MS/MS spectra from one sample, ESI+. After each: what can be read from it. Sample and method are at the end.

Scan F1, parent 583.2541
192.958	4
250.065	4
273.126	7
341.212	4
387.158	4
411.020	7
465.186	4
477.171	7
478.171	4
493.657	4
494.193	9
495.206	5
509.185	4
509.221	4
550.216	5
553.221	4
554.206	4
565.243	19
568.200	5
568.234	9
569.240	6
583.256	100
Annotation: Ion C31H32FN8O3+; neutral C31H31FN8O3, RDBE 20; structure open. Elutes at 462 s.
Assigned peaks: 341.212 C20H26FN4+ | 465.186 C28H25N4O3+ | 477.171 C29H22FN4O2+ | 478.171 C27H22N6O3+• | 495.206 C29H26FN5O2+• | 509.185 C29H24FN5O3+• | 509.221 C30H28FN5O2+• | 553.221 C30H28FN7O3+• | 565.243 C31H30FN8O2+ (H2O lost) | 568.234 C30H29FN8O3+• | 569.240 C30H30FN8O3+ (CH2 lost) | 583.256 C31H32FN8O3+ precursor

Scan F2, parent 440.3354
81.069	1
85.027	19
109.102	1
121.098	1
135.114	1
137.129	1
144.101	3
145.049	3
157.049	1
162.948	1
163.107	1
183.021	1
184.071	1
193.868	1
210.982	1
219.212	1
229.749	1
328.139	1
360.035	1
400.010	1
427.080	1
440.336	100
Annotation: acylcarnitine; CAR 18:2;O; C25H45NO5; [M+H]+. Elutes at 463 s.
Assigned peaks: 81.069 C6H9+ | 85.027 C4H5O2+ | 144.101 C7H14NO2+ | 145.049 C6H9O4+ | 157.049 C7H9O4+ | 440.336 C25H46NO5+ precursor

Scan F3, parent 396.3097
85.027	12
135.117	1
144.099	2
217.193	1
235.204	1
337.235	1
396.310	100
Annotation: Ion formula C23H42NO4+; adduct and structure open. Elutes at 468 s.
Assigned peaks: 85.027 C4H5O2+ | 217.193 C16H25+ | 235.204 C16H27O+ | 337.235 C20H33O4+ (C3H9N lost) | 396.310 C23H42NO4+ precursor

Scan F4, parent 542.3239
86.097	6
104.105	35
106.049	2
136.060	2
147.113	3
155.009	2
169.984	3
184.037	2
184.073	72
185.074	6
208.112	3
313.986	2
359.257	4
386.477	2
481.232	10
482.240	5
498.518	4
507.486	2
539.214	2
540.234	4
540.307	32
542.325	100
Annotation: lysophosphatidylcholine; LPC 20:5; C28H48NO7P; [M+H]+. Elutes at 473 s.
Assigned peaks: 184.073 C5H15NO4P+ | 208.112 C15H14N+ | 359.257 C23H35O3+ | 542.325 C28H49NO7P+ precursor

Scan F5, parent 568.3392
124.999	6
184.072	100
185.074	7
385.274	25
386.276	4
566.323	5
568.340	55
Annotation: Tentative: LPC 22:6 (C30H50NO7P, [M+H]+). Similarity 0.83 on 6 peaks. Elutes at 488 s.
Assigned peaks: 124.999 C2H6O4P+ | 184.072 C5H15NO4P+ | 568.340 C30H51NO7P+ precursor

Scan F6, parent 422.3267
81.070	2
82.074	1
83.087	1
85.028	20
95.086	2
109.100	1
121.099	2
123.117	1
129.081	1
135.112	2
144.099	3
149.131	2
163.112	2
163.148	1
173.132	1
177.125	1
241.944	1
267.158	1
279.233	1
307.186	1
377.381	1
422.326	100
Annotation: Ion formula C25H44NO4+; adduct and structure open. Class: Fatty Acyls. Elutes at 488 s.
Assigned peaks: 81.070 C6H9+ | 85.028 C4H5O2+ | 95.086 C7H11+ | 109.100 C8H13+ | 149.131 C11H17+ | 173.132 C13H17+ | 267.158 C15H23O4+ | 422.326 C25H44NO4+ precursor

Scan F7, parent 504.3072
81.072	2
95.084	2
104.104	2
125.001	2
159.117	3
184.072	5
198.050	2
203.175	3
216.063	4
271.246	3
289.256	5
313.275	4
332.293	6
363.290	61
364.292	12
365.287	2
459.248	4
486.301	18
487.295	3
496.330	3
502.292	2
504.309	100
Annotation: Formula only (level 4): ion C25H47NO7P+; adduct uncertain. Elutes at 507 s.
Assigned peaks: 95.084 C7H11+ | 159.117 C12H15+ | 184.072 C5H15NO4P+ | 216.063 C12H10NO3+ | 332.293 C22H38NO+ | 459.248 C23H40O7P+ (C2H7N lost) | 504.309 C25H47NO7P+ precursor

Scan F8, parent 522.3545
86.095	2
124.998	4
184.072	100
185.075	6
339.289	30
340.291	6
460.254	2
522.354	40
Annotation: Ion formula C26H53NO7P+; adduct and structure open. Elutes at 510 s.
Assigned peaks: 124.998 C2H6O4P+ | 184.072 C5H15NO4P+ | 522.354 C26H53NO7P+ precursor

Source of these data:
Species: Mus musculus
Mass spectrometer: maXis
Health: autism spectrum disorder model
Study: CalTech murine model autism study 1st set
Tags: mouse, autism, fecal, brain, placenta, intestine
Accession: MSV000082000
